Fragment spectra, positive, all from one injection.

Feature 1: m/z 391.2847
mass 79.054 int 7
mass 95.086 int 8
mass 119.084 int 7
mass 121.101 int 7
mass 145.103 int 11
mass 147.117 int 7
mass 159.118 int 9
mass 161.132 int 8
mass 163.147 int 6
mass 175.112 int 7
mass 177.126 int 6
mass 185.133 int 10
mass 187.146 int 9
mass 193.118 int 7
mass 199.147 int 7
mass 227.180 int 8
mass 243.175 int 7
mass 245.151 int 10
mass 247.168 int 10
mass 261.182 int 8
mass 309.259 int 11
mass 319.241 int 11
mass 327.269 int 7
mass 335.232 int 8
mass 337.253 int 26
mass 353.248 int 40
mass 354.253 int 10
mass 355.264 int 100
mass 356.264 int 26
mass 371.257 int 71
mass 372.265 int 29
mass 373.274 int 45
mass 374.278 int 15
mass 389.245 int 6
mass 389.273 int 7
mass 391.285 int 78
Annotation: Composition C24H39O4+; not identified further. Class: Steroids and steroid derivatives. Estimated probability 1.00. tR 4.5 min.
Fragment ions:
  391.285 precursor
  373.274 C24H37O3+ loss of H2O
  372.265 C24H36O3+•
  355.264 C24H35O2+ loss of 2 H2O
  337.253 C24H33O+ loss of 3 H2O
  327.269 C23H35O+ loss of CH2O2 + H2O
  309.259 C23H33+ loss of CH6O4
  247.168 C16H23O2+
  243.175 C17H23O+
  227.180 C17H23+
  199.147 C15H19+
  185.133 C14H17+
  175.112 C12H15O+
  159.118 C12H15+
  147.117 C11H15+
  121.101 C9H13+
  95.086 C7H11+
  79.054 C6H7+

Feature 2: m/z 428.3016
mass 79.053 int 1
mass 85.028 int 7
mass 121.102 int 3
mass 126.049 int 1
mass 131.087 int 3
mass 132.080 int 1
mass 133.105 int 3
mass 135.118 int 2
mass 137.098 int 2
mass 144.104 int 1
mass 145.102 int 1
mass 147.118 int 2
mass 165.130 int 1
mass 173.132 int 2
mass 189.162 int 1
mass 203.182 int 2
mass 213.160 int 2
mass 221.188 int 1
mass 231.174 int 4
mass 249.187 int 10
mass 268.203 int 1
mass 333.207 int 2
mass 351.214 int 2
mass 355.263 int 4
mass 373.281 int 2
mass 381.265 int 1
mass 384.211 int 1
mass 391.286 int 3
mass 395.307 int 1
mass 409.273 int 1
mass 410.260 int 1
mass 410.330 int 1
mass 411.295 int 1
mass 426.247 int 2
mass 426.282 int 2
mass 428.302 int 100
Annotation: acylcarnitine; CAR 16:2;O2; C23H41NO6; [M+H]+. The places of the oxygens and of any double bond are not determined. tR 5.2 min.
Fragment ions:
  428.302 precursor
  381.265 C22H37O5+ loss of CH5NO
  333.207 C20H29O4+ loss of C3H13NO2
  249.187 C16H25O2+
  231.174 C16H23O+
  173.132 C13H17+
  147.118 C11H15+
  145.102 C11H13+
  135.118 C10H15+
  131.087 C10H11+
  121.102 C9H13+
  85.028 C4H5O2+

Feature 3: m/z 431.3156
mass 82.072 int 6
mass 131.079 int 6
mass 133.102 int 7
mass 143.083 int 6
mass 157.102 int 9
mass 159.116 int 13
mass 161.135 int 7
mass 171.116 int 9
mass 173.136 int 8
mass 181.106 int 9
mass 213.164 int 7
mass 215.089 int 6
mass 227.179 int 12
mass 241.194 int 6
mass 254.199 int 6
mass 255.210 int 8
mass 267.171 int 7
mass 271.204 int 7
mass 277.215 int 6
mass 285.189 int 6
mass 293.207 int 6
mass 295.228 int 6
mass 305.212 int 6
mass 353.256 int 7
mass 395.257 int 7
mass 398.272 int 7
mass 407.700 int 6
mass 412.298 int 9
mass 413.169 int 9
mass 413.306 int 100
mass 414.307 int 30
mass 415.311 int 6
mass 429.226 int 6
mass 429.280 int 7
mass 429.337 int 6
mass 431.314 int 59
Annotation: Composition C27H43O4+; not identified further. Estimated probability 0.99. tR 4.9 min.
Fragment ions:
  431.314 precursor
  413.306 C27H41O3+ loss of H2O
  305.212 C19H29O3+
  295.228 C18H31O3+
  277.215 C18H29O2+
  255.210 C19H27+
  227.179 C17H23+
  213.164 C16H21+
  171.116 C13H15+
  157.102 C12H13+
  133.102 C10H13+

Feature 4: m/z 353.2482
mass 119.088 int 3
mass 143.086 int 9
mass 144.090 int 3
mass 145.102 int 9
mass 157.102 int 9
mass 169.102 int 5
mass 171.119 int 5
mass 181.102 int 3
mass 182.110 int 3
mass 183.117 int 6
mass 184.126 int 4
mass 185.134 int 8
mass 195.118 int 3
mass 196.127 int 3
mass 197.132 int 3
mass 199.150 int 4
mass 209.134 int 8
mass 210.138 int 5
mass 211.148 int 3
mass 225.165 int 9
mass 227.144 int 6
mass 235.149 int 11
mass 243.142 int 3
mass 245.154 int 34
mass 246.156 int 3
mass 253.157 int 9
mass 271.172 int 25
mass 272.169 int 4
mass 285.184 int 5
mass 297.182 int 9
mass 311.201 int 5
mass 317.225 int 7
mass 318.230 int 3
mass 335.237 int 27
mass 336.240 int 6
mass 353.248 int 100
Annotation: Composition C24H33O2+; not identified further. Class: Steroids and steroid derivatives. Estimated probability 1.00. tR 5.1 min.
Fragment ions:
  353.248 precursor
  335.237 C24H31O+ loss of H2O
  317.225 C24H29+ loss of 2 H2O
  311.201 C21H27O2+ loss of C3H6
  285.184 C19H25O2+ loss of C5H8
  271.172 C18H23O2+ loss of C6H10
  245.154 C16H21O2+
  235.149 C18H19+
  227.144 C16H19O+
  225.165 C17H21+
  211.148 C16H19+
  209.134 C16H17+
  199.150 C15H19+
  197.132 C15H17+
  195.118 C15H15+
  185.134 C14H17+
  184.126 C14H16+•
  183.117 C14H15+
  181.102 C14H13+
  169.102 C13H13+
  157.102 C12H13+
  145.102 C11H13+
  143.086 C11H11+

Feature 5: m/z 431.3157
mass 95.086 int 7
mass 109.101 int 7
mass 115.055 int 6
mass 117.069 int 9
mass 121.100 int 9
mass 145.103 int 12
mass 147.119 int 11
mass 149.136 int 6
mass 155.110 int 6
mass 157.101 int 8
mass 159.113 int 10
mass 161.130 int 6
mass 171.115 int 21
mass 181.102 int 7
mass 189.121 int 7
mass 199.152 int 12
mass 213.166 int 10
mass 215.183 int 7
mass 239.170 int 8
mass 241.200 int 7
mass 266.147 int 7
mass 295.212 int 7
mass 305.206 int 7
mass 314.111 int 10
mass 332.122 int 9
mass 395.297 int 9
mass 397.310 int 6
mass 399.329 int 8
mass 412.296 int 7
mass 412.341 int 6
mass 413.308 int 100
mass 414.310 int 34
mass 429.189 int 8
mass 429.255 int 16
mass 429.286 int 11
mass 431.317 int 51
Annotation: Composition C27H43O4+; not identified further. Estimated probability 0.99. tR 4.9 min.
Fragment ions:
  431.317 precursor
  413.308 C27H41O3+ loss of H2O
  395.297 C27H39O2+ loss of 2 H2O
  213.166 C16H21+
  181.102 C14H13+
  157.101 C12H13+
  145.103 C11H13+
  121.100 C9H13+
  117.069 C9H9+
  115.055 C9H7+
  109.101 C8H13+
  95.086 C7H11+

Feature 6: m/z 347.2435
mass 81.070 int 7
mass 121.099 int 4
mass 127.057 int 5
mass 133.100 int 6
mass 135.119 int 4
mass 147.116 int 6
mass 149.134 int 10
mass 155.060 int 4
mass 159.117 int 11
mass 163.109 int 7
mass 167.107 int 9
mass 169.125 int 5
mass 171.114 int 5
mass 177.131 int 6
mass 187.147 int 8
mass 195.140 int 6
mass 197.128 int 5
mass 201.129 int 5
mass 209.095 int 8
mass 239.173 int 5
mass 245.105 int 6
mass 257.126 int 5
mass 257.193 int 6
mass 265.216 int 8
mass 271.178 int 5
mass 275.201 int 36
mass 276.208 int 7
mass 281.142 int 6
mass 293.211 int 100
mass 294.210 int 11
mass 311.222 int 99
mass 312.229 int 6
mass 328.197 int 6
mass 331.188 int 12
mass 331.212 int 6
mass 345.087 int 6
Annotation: C18H35O6+; most likely C18H34O6 as [M+H]+. No structure assigned. Class: Fatty Acyls. Estimated probability 0.94. tR 4.7 min.
Candidates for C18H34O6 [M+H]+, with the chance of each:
  Phloionic acid, O=C(O)CCCCCCCC(O)C(O)CCCCCCCC(=O)O 46%
  13-(2,3-dihydroxycyclopentyl)-6,7-dihydroxytridecanoic acid, O=C(O)CCCCC(O)C(O)CCCCCCC1CCC(O)C1O 3%
  none of these 51%
Fragment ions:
  331.212 C17H31O6+ loss of CH4
  311.222 C18H31O4+ loss of 2 H2O
  293.211 C18H29O3+ loss of 3 H2O
  275.201 C18H27O2+ loss of H8O4
  265.216 C17H29O2+ loss of CH6O4
  167.107 C10H15O2+
  159.117 C12H15+
  147.116 C11H15+
  81.070 C6H9+

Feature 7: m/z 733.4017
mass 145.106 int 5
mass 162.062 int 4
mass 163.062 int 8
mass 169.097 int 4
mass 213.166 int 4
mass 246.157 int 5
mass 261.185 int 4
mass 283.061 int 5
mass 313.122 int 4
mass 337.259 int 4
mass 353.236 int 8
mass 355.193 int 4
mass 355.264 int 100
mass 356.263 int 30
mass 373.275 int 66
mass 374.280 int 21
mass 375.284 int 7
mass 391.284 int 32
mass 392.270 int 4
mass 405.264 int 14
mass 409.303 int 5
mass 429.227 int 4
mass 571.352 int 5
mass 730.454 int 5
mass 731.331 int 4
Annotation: C36H61O15+; most likely C36H60O15 as [M+H]+. No structure assigned. Class: Steroids and steroid derivatives. Estimated probability 0.92. tR 4.8 min.
Candidates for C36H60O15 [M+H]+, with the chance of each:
  CC(CCC(=O)O)C1CCC2C3C(O)CC4CC(OC5OC(CO)C(OC6OC(CO)C(O)C(O)C6O)C(O)C5O)CCC4(C)C3CC(O)C12C (in silico) 16%
  CC(CCC(=O)O)C1CCC2C3C(OC4OC(CO)C(O)C(O)C4O)CC4CC(O)CCC4(C)C3CC(OC3OC(CO)C(O)C(O)C3O)C12C 7%
  CC(CCC(=O)O)C1CCC2C3C(O)CC4CC(OC5OC(CO)C(O)C(OC6OC(CO)C(O)C(O)C6O)C5O)CCC4(C)C3CC(O)C12C (in silico) 5%
  none of these 72%
Fragment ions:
  571.352 C30H51O10+
  405.264 C24H37O5+
  391.284 C24H39O4+
  373.275 C24H37O3+
  355.264 C24H35O2+
  355.193 C22H27O4+
  337.259 C17H37O6+
  313.122 C22H17O2+
  283.061 C16H11O5+
  261.185 C17H25O2+

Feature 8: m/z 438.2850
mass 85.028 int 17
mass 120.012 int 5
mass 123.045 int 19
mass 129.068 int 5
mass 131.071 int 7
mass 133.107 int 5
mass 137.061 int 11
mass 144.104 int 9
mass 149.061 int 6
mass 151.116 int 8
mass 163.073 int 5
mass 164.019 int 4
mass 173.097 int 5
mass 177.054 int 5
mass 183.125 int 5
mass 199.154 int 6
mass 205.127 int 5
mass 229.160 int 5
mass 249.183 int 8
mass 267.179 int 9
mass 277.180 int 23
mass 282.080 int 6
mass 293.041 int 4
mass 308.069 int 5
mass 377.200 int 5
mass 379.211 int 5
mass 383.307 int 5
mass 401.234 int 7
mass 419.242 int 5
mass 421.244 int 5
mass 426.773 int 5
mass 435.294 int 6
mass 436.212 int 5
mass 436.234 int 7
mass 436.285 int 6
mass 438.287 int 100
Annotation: CAR 17:4;O2, C24H39NO6, [M+H]+; acylcarnitine by its class-specific fragments. tR 4.7 min.
Fragment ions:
  379.211 C21H31O6+ loss of C3H9N
  277.180 C17H25O3+
  267.179 C12H27O6+
  229.160 C16H21O+
  173.097 C12H13O+
  164.019 C4H6NO6+
  137.061 C8H9O2+
  131.071 C6H11O3+
  85.028 C4H5O2+

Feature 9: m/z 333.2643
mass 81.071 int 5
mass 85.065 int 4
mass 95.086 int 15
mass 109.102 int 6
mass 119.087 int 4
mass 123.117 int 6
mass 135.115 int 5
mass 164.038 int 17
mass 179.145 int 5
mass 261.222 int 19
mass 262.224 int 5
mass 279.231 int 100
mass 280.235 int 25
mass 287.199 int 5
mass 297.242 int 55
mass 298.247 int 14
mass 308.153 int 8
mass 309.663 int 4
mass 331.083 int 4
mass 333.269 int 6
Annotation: C18H37O5+; most likely C18H36O5 as [M+H]+. No structure assigned. Class: Fatty Acyls. Estimated probability 0.96. tR 4.7 min.
Fragment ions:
  297.242 C18H33O3+ loss of 2 H2O
  279.231 C18H31O2+ loss of 3 H2O
  261.222 C18H29O+ loss of H8O4
  123.117 C9H15+
  109.102 C8H13+
  95.086 C7H11+
  85.065 C5H9O+
  81.071 C6H9+

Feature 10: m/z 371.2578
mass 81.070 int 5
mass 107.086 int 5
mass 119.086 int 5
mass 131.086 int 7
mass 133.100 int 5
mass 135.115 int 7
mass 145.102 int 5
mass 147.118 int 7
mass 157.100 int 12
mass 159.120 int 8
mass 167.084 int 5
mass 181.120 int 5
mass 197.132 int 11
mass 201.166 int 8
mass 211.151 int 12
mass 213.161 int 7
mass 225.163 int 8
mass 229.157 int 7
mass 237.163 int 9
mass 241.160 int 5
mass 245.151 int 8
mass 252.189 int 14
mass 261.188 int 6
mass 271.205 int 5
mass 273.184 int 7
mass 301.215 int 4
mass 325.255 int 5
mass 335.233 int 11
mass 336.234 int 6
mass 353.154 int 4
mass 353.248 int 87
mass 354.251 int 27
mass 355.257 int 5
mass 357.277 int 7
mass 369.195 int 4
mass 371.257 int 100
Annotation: Composition C24H35O3+; not identified further. Estimated probability 1.00. tR 5.5 min.
Fragment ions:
  371.257 precursor
  353.248 C24H33O2+ loss of H2O
  325.255 C23H33O+ loss of CH2O2
  301.215 C20H29O2+ loss of C4H6O
  273.184 C18H25O2+ loss of C6H10O
  271.205 C19H27O+
  252.189 C19H24+•
  241.160 C17H21O+
  237.163 C18H21+
  197.132 C15H17+
  157.100 C12H13+
  147.118 C11H15+
  145.102 C11H13+
  133.100 C10H13+
  131.086 C10H11+
  119.086 C9H11+
  107.086 C8H11+
  81.070 C6H9+

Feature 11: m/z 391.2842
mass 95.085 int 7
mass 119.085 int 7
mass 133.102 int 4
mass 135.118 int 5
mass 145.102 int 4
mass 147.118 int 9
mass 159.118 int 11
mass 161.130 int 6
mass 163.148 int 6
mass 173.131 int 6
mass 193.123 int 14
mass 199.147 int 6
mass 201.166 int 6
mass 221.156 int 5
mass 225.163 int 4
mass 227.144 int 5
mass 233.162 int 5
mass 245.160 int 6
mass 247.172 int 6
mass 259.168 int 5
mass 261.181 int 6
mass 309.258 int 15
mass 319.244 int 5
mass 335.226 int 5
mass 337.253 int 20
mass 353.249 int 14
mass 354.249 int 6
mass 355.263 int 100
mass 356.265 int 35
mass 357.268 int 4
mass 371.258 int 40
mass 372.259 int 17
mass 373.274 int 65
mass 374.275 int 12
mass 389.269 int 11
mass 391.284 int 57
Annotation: Composition C24H39O4+; not identified further. Class: Steroids and steroid derivatives. Estimated probability 1.00. tR 4.5 min.
Fragment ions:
  391.284 precursor
  373.274 C24H37O3+ loss of H2O
  355.263 C24H35O2+ loss of 2 H2O
  337.253 C24H33O+ loss of 3 H2O
  319.244 C24H31+ loss of H8O4
  309.258 C23H33+ loss of CH6O4
  199.147 C15H19+
  193.123 C12H17O2+
  163.148 C12H19+
  159.118 C12H15+
  147.118 C11H15+
  145.102 C11H13+
  135.118 C10H15+
  133.102 C10H13+
  119.085 C9H11+
  95.085 C7H11+

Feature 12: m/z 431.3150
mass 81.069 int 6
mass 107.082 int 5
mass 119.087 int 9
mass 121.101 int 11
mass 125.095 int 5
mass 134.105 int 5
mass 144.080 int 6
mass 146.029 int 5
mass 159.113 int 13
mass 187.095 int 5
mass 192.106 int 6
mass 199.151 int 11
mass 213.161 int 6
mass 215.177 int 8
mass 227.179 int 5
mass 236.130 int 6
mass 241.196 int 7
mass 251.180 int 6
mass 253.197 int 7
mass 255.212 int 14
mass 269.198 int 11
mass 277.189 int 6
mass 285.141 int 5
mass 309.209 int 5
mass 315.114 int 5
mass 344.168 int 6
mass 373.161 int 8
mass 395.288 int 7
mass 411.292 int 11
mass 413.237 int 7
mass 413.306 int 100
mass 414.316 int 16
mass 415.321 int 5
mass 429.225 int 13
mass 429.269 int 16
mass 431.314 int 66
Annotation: Composition C27H43O4+; not identified further. Estimated probability 0.97. tR 4.9 min.
Fragment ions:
  431.314 precursor
  414.316 C27H42O3+•
  413.306 C27H41O3+ loss of H2O
  255.212 C19H27+
  253.197 C19H25+
  241.196 C18H25+
  227.179 C17H23+
  121.101 C9H13+
  119.087 C9H11+

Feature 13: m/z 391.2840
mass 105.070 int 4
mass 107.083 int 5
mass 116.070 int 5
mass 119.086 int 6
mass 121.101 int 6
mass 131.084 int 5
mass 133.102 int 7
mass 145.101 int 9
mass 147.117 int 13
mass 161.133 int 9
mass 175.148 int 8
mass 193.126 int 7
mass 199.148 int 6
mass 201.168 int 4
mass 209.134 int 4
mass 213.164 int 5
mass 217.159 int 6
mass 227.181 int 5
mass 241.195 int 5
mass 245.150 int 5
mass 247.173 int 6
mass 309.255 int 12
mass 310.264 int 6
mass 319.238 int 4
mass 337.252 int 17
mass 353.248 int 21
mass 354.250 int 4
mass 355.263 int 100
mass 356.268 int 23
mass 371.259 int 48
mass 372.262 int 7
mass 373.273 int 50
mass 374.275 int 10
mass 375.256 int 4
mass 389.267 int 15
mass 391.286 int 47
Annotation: Composition C24H39O4+; not identified further. Class: Steroids and steroid derivatives. Estimated probability 1.00. tR 4.6 min.
Fragment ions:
  391.286 precursor
  375.256 C23H35O4+ loss of CH4
  373.273 C24H37O3+ loss of H2O
  355.263 C24H35O2+ loss of 2 H2O
  337.252 C24H33O+ loss of 3 H2O
  241.195 C18H25+
  217.159 C15H21O+
  213.164 C16H21+
  209.134 C16H17+
  199.148 C15H19+
  175.148 C13H19+
  161.133 C12H17+
  147.117 C11H15+
  145.101 C11H13+
  133.102 C10H13+
  121.101 C9H13+
  119.086 C9H11+
  105.070 C8H9+

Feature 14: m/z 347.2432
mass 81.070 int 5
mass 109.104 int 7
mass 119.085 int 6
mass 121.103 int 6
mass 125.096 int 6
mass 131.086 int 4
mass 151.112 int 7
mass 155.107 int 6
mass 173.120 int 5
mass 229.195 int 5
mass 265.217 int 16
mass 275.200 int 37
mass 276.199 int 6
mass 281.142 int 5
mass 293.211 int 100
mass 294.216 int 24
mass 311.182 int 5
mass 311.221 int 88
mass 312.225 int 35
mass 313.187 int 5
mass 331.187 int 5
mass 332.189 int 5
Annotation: C18H35O6+; most likely C18H34O6 as [M+H]+. No structure assigned. Class: Fatty Acyls. Estimated probability 0.97. tR 4.6 min.
Candidates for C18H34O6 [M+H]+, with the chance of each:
  Phloionic acid, O=C(O)CCCCCCCC(O)C(O)CCCCCCCC(=O)O 46%
  13-(2,3-dihydroxycyclopentyl)-6,7-dihydroxytridecanoic acid, O=C(O)CCCCC(O)C(O)CCCCCCC1CCC(O)C1O 3%
  none of these 51%
Fragment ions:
  311.221 C18H31O4+ loss of 2 H2O
  293.211 C18H29O3+ loss of 3 H2O
  275.200 C18H27O2+ loss of H8O4
  265.217 C17H29O2+ loss of CH6O4
  229.195 C17H25+
  155.107 C9H15O2+
  151.112 C10H15O+
  131.086 C10H11+
  125.096 C8H13O+
  119.085 C9H11+
  81.070 C6H9+

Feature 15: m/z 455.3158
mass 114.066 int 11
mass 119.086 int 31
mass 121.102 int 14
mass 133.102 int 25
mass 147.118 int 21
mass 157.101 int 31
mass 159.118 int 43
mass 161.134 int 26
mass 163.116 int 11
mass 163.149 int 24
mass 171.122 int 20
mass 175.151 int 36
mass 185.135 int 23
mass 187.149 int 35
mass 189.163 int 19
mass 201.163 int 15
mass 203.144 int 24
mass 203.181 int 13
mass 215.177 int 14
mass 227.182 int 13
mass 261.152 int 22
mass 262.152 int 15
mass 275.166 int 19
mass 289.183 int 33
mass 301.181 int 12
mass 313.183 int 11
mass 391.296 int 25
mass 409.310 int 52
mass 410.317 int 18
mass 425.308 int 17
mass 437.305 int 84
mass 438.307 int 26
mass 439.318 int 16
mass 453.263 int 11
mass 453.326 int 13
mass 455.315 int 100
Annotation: Composition C29H43O4+; not identified further. Estimated probability 1.00. tR 5.5 min.
Fragment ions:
  455.315 precursor
  437.305 C29H41O3+ loss of H2O
  425.308 C28H41O3+ loss of CH2O
  410.317 C28H42O2+•
  409.310 C28H41O2+ loss of CH2O2
  301.181 C19H25O3+
  275.166 C17H23O3+
  203.144 C14H19O+
  201.163 C15H21+
  189.163 C14H21+
  187.149 C14H19+
  163.149 C12H19+
  161.134 C12H17+
  159.118 C12H15+
  157.101 C12H13+
  147.118 C11H15+
  133.102 C10H13+
  121.102 C9H13+
  119.086 C9H11+

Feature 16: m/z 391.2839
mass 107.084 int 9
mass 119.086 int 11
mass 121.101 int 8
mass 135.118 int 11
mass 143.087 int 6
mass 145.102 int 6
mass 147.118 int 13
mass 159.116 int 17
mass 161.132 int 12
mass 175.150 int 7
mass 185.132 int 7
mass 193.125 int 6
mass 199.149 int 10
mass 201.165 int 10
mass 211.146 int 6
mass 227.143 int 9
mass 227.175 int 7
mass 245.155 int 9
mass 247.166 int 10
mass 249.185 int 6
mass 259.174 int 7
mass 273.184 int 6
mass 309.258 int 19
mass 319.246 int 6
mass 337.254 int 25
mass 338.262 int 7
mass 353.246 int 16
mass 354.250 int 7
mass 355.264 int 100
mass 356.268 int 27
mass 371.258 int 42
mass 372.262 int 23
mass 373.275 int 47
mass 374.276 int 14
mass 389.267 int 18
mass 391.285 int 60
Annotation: Composition C24H39O4+; not identified further. Class: Steroids and steroid derivatives. Estimated probability 1.00. tR 4.6 min.
Fragment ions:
  391.285 precursor
  373.275 C24H37O3+ loss of H2O
  355.264 C24H35O2+ loss of 2 H2O
  337.254 C24H33O+ loss of 3 H2O
  309.258 C23H33+ loss of CH6O4
  273.184 C18H25O2+
  249.185 C16H25O2+
  245.155 C16H21O2+
  201.165 C15H21+
  199.149 C15H19+
  185.132 C14H17+
  161.132 C12H17+
  147.118 C11H15+
  145.102 C11H13+
  143.087 C11H11+
  135.118 C10H15+
  121.101 C9H13+
  119.086 C9H11+

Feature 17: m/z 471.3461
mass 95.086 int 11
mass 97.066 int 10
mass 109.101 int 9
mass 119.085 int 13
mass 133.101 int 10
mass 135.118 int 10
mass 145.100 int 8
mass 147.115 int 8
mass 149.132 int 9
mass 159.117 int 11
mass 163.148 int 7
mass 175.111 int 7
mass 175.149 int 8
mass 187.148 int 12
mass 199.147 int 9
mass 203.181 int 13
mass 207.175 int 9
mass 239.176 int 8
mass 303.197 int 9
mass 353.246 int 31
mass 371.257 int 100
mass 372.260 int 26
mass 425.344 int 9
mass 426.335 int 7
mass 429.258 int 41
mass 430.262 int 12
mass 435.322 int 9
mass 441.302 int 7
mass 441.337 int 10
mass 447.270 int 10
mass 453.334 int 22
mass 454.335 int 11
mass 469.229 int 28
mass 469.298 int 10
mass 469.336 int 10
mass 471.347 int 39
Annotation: Composition C30H47O4+; not identified further. Estimated probability 0.98. tR 5.1 min.
Fragment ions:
  471.347 precursor
  441.337 C29H45O3+ loss of CH2O
  441.302 C28H41O4+ loss of C2H6
  425.344 C29H45O2+ loss of CH2O2
  371.257 C24H35O3+
  353.246 C24H33O2+
  303.197 C19H27O3+
  207.175 C14H23O+
  203.181 C15H23+
  187.148 C14H19+
  175.149 C13H19+
  175.111 C12H15O+
  163.148 C12H19+
  159.117 C12H15+
  149.132 C11H17+
  135.118 C10H15+
  133.101 C10H13+
  119.085 C9H11+
  109.101 C8H13+
  97.066 C6H9O+
  95.086 C7H11+

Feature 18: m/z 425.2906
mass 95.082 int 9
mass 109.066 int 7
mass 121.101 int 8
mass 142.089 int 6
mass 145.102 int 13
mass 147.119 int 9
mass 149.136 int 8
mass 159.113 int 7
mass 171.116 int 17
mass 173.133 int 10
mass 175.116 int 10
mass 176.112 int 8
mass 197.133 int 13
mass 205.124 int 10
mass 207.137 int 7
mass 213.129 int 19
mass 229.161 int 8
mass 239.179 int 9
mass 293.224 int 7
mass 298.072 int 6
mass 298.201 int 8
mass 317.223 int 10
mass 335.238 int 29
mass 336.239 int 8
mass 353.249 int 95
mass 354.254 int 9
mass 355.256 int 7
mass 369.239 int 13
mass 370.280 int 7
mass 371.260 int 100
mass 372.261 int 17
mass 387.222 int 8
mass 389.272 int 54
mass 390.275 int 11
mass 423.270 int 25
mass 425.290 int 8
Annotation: C24H41O6+; most likely C24H40O6 as [M+H]+. No structure assigned. Class: Steroids and steroid derivatives. Estimated probability 0.93. tR 4.6 min.
Fragment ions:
  425.290 precursor
  389.272 C24H37O4+ loss of 2 H2O
  371.260 C24H35O3+ loss of 3 H2O
  353.249 C24H33O2+ loss of H8O4
  335.238 C24H31O+ loss of H10O5
  229.161 C16H21O+
  213.129 C15H17O+
  205.124 C13H17O2+
  197.133 C15H17+
  173.133 C13H17+
  145.102 C11H13+
  121.101 C9H13+
  109.066 C7H9O+

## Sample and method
Organism: Mus musculus
Instrument: maXis
Preparation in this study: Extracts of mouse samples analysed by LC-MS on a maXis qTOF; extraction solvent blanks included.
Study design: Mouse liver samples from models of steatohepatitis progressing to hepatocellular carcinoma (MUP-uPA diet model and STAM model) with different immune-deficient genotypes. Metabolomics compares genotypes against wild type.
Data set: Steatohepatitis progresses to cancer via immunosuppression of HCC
